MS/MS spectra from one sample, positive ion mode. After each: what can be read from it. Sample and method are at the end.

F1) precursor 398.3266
398.3277	999	C23H44NO4+ precursor
85.0279	395	C4H5O2+
339.2538	50
184.0711	36
339.2162	29
352.6835	24
340.2546	23
339.1857	22
109.0981	20
141.0674	19
371.3429	18
157.0514	17
325.6944	17
378.0099	17
184.9734	17
240.1066	17
283.1644	17
292.1473	17
314.1763	17
86.0984	16
201.0430	16
103.9602	16
163.0724	16
348.1955	16
331.2370	15
396.2162	15
81.0698	15
154.1266	14
181.1263	14
241.1269	14
179.1770	14
185.0768	14
218.2028	14
82.0703	13
219.2040	13
79.0516	13
ID: Ion formula C23H44NO4+; adduct and structure open. RT = 7.6 min

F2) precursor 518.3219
184.0733	999
518.3220	483	C24H50NNaO7P+ precursor
104.1063	401	C5H14NO+
146.9818	174	C2H5NaO4P+
313.2745	171	C22H35N+•
459.2487	157	C21H41NaO7P+ loss of C3H9N
124.9996	120
86.0963	102	C5H12N+
515.3141	99
515.8155	70
502.3288	67
185.0759	66
460.2543	48
314.2773	40
516.3128	33
258.1113	25
166.0630	22
ID: Ion formula C24H50NNaO7P+; adduct and structure open. RT = 7.7 min

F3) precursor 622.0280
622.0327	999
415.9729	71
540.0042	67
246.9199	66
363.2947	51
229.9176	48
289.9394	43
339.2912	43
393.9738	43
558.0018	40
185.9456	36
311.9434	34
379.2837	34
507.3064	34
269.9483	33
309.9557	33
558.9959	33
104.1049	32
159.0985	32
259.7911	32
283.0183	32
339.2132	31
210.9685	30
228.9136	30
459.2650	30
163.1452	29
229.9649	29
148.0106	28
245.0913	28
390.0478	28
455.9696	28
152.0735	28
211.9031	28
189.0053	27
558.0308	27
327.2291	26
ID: Unassigned. RT = 8.0 min

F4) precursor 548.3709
548.3714	999	C28H55NO7P+ precursor
184.0731	728	C5H15NO4P+
423.3260	322
104.1065	308	C5H14NO+
247.2056	159	C17H27O+
424.3278	100
487.3419	99
441.3355	98
229.1953	97	C17H25+
469.3325	81
124.9993	62	C2H6O4P+
185.0764	51
530.3624	45
187.1489	37
488.3498	34	C26H51NO5P+ loss of C2H4O2
425.3263	31
105.1105	31
442.3390	30
248.2082	28
470.3311	26
86.0962	25
159.1158	25
173.1310	24
201.1666	22
175.1481	18
171.1164	17
509.3211	17
258.1090	16
230.1991	16
179.1410	16
214.1717	15
135.1159	15
ID: Lipid: LPC 20:2 (C28H54NO7P, [M+H]+). RT = 8.3 min

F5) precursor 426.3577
426.3586	999	C25H48NO4+ precursor
85.0280	206	C4H5O2+
367.2865	32
144.1007	19	C7H14NO2+
368.2820	7
86.0307	7
265.2530	7
135.1158	6
ID: Ion formula C25H48NO4+; adduct and structure open. RT = 8.4 min

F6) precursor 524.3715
184.0734	999	C5H15NO4P+
524.3729	339	C26H55NO7P+ precursor
185.0770	64
124.9993	54	C2H6O4P+
ID: Ion formula C26H55NO7P+; adduct and structure open. RT = 8.5 min

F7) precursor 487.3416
451.3201	999	C30H43O3+ loss of 2 H2O
469.3310	906	C30H45O4+ loss of H2O
235.1693	630	C15H23O2+
423.3241	495	C29H43O2+ loss of CH2O2 + H2O
327.2315	483	C22H31O2+
433.3154	442
452.3257	404
187.1487	353
133.1011	338	C10H13+
233.1532	320	C15H21O2+
189.1624	289	C14H21+
425.3369	272
145.0993	270
247.1691	248	C16H23O2+
135.1171	247	C10H15+
95.0848	235	C7H11+
309.2217	220
221.1550	210
470.3349	209
424.3235	206
119.0843	204	C9H11+
161.1313	201	C12H17+
173.1329	196	C13H17+
434.3124	195
147.1160	186	C11H15+
123.1164	181	C9H15+
184.0739	180
405.3129	177	C29H41O+ loss of CH6O4
109.0998	169
107.0870	149
217.1587	149	C15H21O+
175.1121	148	C12H15O+
177.1649	130
123.0780	124
231.1767	119
426.3453	118
ID: Likely formula C30H46O5 ([M+H]+, ion C30H47O5+). RT = 8.7 min.
Structure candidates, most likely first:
- Arjungenin, CC1(C)CCC2(C(=O)O)CCC3(C)C(=CCC4C5(C)CC(O)C(O)C(C)(CO)C5CCC43C)C2C1O as [M+H-H2O]+ 0.07
- actinidic acid, C=C1CCC2(C(=O)O)CCC3(C)C(=CCC4C5(C)CC(O)C(O)C(C)(CO)C5CCC43C)C2C1C as [M+H]+ 0.06
- other 0.87

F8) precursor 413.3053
413.3047	999	C27H41O3+ precursor
277.2157	114	C18H29O2+
367.2989	59	C26H39O+ loss of CH2O2
173.0961	51	C12H13O+
161.0981	47
175.1118	42	C12H15O+
396.2973	40
395.2924	32	C27H39O2+ loss of H2O
331.2978	28	C23H39O+ loss of C4H2O2
184.0743	27
145.1009	27	C11H13+
95.0861	24	C7H11+
381.3151	23
368.3034	23
83.0850	21	C6H11+
323.2724	20	C24H35+ loss of C3H6O3
411.1999	20
135.1236	20
191.1848	19
121.1016	19	C9H13+
81.0690	17	C6H9+
185.1332	17
353.2043	16
262.1624	15
127.0769	14
160.7984	14
213.0702	13
257.1813	13
107.0798	13
147.0738	13
175.1495	13
152.1265	12
263.1985	12
96.0894	12
177.1245	12
356.2181	12
ID: Ion formula C27H41O3+; adduct and structure open. RT = 9.3 min

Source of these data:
Species: Homo sapiens
MS platform: maXis 4G
Preparation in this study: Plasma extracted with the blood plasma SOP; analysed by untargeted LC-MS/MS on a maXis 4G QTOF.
Clinical group: healthy
Material: blood plasma
Study: Nobel twin study blood plasma
Keywords: blood, serum, twins, NAFLD, Cirrhosis
Repository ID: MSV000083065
